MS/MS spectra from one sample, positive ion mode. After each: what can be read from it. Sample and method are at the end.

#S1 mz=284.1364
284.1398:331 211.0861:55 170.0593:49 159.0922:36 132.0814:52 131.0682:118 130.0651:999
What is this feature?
cyclo(L-Trp-L-Pro), O=C1NC(Cc2c[nH]c3ccccc23)C(=O)N2CCCC12 or a close isomer (C16H17N3O2, [M+H]+). (p = 0.98). RT 253 s.
Peak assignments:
284.1398 precursor
211.0861 C13H11N2O+ loss of C3H7NO
170.0593 C11H8NO+ loss of C5H10N2O
132.0814 C9H10N+ loss of C7H8N2O2
130.0651 C9H8N+ loss of C7H10N2O2
Ranked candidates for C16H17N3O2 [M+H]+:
0.98 cyclo(L-Trp-L-Pro), O=C1NC(Cc2c[nH]c3ccccc23)C(=O)N2CCCC12
0.02 not listed

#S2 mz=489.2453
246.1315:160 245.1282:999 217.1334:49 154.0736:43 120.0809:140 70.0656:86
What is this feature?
The ion is C28H33N4O4+. Likely class: Carboxylic acids and derivatives. (p = 1.00). RT 258 s.
Peak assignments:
245.1282 C14H17N2O2+
217.1334 C13H17N2O+
120.0809 C8H10N+
70.0656 C4H8N+

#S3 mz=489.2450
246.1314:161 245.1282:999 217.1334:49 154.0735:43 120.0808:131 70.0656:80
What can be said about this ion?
The ion is C28H33N4O4+. Likely class: Carboxylic acids and derivatives. (p = 1.00). RT 261 s.
Peak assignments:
245.1282 C14H17N2O2+
217.1334 C13H17N2O+
120.0808 C8H10N+
70.0656 C4H8N+

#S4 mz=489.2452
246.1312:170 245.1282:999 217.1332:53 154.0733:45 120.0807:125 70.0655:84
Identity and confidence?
The ion is C28H33N4O4+. Likely class: Carboxylic acids and derivatives. (p = 1.00). RT 262 s.
Peak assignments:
245.1282 C14H17N2O2+
217.1332 C13H17N2O+
120.0807 C8H10N+
70.0655 C4H8N+

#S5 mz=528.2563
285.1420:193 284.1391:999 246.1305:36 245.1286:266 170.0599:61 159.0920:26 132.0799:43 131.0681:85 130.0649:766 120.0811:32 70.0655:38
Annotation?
The ion is C30H34N5O4+. (p = 0.96). RT 262 s.
Peak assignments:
284.1391 C16H18N3O2+
245.1286 C14H17N2O2+
170.0599 C11H8NO+
132.0799 C9H10N+
130.0649 C9H8N+

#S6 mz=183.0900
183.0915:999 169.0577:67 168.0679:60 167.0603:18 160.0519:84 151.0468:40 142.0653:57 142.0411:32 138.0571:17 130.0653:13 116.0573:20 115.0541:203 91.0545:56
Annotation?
Best structure, with high confidence: Harman, Cc1nccc2c1[nH]c1ccccc12 (C12H10N2, [M+H]+). Likely class: Harmala alkaloids. (p = 0.92). RT 263 s.
Peak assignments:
183.0915 precursor
168.0679 C11H8N2+•
167.0603 C11H7N2+ loss of CH4
142.0653 C10H8N+ loss of C2H3N
130.0653 C9H8N+ loss of C3H3N
115.0541 C9H7+ loss of C3H4N2
91.0545 C7H7+ loss of C5H4N2
Ranked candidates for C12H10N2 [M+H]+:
0.92 Harman, Cc1nccc2c1[nH]c1ccccc12
0.08 not listed

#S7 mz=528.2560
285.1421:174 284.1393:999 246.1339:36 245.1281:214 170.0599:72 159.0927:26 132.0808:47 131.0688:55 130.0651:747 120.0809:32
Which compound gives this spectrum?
The ion is C30H34N5O4+. Likely class: Carboxylic acids and derivatives. (p = 0.96). RT 264 s.
Peak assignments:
284.1393 C16H18N3O2+
245.1281 C14H17N2O2+
170.0599 C11H8NO+
132.0808 C9H10N+
130.0651 C9H8N+

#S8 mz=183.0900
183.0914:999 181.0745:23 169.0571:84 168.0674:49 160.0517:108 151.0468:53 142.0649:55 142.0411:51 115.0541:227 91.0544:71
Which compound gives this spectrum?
Best structure, with high confidence: Harman, Cc1nccc2c1[nH]c1ccccc12 (C12H10N2, [M+H]+). Likely class: Harmala alkaloids. (p = 0.92). RT 265 s.
Peak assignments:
183.0914 precursor
168.0674 C11H8N2+•
142.0649 C10H8N+ loss of C2H3N
115.0541 C9H7+ loss of C3H4N2
91.0544 C7H7+ loss of C5H4N2
Ranked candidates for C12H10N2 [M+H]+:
0.92 Harman, Cc1nccc2c1[nH]c1ccccc12
0.08 not listed

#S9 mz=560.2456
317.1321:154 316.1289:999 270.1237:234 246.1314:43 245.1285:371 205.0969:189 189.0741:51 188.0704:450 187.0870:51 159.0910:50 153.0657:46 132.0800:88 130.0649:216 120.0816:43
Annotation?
Likely formula C30H33N5O6 ([M+H]+, ion C30H34N5O6+). (p = 0.95). RT 267 s.
Peak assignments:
316.1289 C16H18N3O4+
270.1237 C15H16N3O2+
245.1285 C14H17N2O2+
205.0969 C11H13N2O2+
188.0704 C11H10NO2+
187.0870 C11H11N2O+
159.0910 C10H11N2+
153.0657 C7H9N2O2+
132.0800 C9H10N+
130.0649 C9H8N+
120.0816 C8H10N+

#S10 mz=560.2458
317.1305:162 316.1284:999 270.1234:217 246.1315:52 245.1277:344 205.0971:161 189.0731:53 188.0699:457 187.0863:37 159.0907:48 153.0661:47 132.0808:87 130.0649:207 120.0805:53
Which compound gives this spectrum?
Likely formula C30H33N5O6 ([M+H]+, ion C30H34N5O6+). Likely class: Carboxylic acids and derivatives. (p = 0.95). RT 268 s.
Peak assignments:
316.1284 C16H18N3O4+
270.1234 C15H16N3O2+
245.1277 C14H17N2O2+
205.0971 C11H13N2O2+
188.0699 C11H10NO2+
159.0907 C10H11N2+
153.0661 C7H9N2O2+
132.0808 C9H10N+
130.0649 C9H8N+
120.0805 C8H10N+

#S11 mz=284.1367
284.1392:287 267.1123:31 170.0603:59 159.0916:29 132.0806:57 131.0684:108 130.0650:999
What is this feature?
[M+H]+ of cyclo(L-Trp-L-Pro) (C16H17N3O2); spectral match. C1CCC2C(=O)NC(Cc3c[nH]c4ccccc34)C(=O)N12. RT 271 s.
Peak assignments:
284.1392 precursor
170.0603 C11H8NO+ loss of C5H10N2O
159.0916 C10H11N2+ tryptophan immonium
132.0806 C9H10N+ from *Cc1c[nH]c2ccccc12
130.0650 C9H8N+ indolylmethyl (quinolinium)

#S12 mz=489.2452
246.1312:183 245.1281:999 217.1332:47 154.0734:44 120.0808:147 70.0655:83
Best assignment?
The ion is C28H33N4O4+. Likely class: Carboxylic acids and derivatives. (p = 1.00). RT 273 s.
Peak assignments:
245.1281 C14H17N2O2+
217.1332 C13H17N2O+
120.0808 C8H10N+
70.0655 C4H8N+

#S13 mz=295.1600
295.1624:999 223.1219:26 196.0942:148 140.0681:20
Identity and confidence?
The ion is C13H24N2NaO4+. Likely class: Carboxylic acids and derivatives. (p = 0.94). RT 275 s.
Peak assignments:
295.1624 precursor
196.0942 C8H15NNaO3+ loss of C5H9NO
140.0681 C5H11NNaO2+ loss of C8H13NO2

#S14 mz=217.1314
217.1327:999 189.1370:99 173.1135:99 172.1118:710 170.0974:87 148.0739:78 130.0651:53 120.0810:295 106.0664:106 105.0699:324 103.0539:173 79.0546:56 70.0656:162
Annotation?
The ion is C13H17N2O+. May be an in-source fragment. (p = 0.99). RT 275 s.
Peak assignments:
217.1327 precursor
172.1118 C12H14N+ loss of CH3NO
130.0651 C9H8N+ loss of C4H9NO
120.0810 C8H10N+ loss of C5H7NO
105.0699 C8H9+ loss of C5H8N2O
103.0539 C8H7+ loss of C5H10N2O
79.0546 C6H7+ loss of C7H10N2O
70.0656 C4H8N+ loss of C9H9NO

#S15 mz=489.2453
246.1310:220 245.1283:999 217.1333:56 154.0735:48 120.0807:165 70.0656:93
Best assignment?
The ion is C28H33N4O4+. (p = 1.00). RT 276 s.
Peak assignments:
245.1283 C14H17N2O2+
217.1333 C13H17N2O+
120.0807 C8H10N+
70.0656 C4H8N+

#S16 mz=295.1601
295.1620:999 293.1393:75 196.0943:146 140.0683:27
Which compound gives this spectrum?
The ion is C13H24N2NaO4+. Likely class: Carboxylic acids and derivatives. (p = 0.96). RT 276 s.
Peak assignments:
295.1620 precursor
196.0943 C8H15NNaO3+ loss of C5H9NO
140.0683 C5H11NNaO2+ loss of C8H13NO2

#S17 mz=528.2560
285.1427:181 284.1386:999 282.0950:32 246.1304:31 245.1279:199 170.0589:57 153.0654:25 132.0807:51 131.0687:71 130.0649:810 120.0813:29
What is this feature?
The ion is C30H34N5O4+. Likely class: Carboxylic acids and derivatives. (p = 0.96). RT 278 s.
Peak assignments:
284.1386 C16H18N3O2+
245.1279 C14H17N2O2+
132.0807 C9H10N+
130.0649 C9H8N+

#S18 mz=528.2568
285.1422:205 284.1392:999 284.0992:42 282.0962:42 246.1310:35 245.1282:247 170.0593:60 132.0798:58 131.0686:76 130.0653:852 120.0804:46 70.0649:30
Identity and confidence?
The ion is C30H34N5O4+. Likely class: Carboxylic acids and derivatives. (p = 0.96). RT 279 s.
Peak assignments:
284.1392 C16H18N3O2+
245.1282 C14H17N2O2+
170.0593 C11H8NO+
132.0798 C9H10N+
130.0653 C9H8N+
120.0804 C8H10N+

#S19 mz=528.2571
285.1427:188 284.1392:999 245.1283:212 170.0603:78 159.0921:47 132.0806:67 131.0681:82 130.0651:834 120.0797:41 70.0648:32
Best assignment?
The ion is C30H34N5O4+. Likely class: Carboxylic acids and derivatives. (p = 0.96). RT 281 s.
Peak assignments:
284.1392 C16H18N3O2+
245.1283 C14H17N2O2+
170.0603 C11H8NO+
159.0921 C10H11N2+
132.0806 C9H10N+
130.0651 C9H8N+
120.0797 C8H10N+

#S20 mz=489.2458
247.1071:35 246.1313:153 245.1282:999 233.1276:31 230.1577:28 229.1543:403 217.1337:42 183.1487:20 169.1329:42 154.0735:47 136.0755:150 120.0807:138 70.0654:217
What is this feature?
The ion is C28H33N4O4+. Likely class: Carboxylic acids and derivatives. (p = 1.00). RT 283 s.
Peak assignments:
245.1282 C14H17N2O2+
229.1543 C11H21N2O3+
217.1337 C13H17N2O+
169.1329 C9H17N2O+
136.0755 C8H10NO+
120.0807 C8H10N+
70.0654 C4H8N+

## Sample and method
MS platform: impact
Sample metadata: medium: LB; time: 48 h; treatment: untreated control; run type: medium control; extract: ethyl acetate
Study: Burkholderia trimethoprim LB
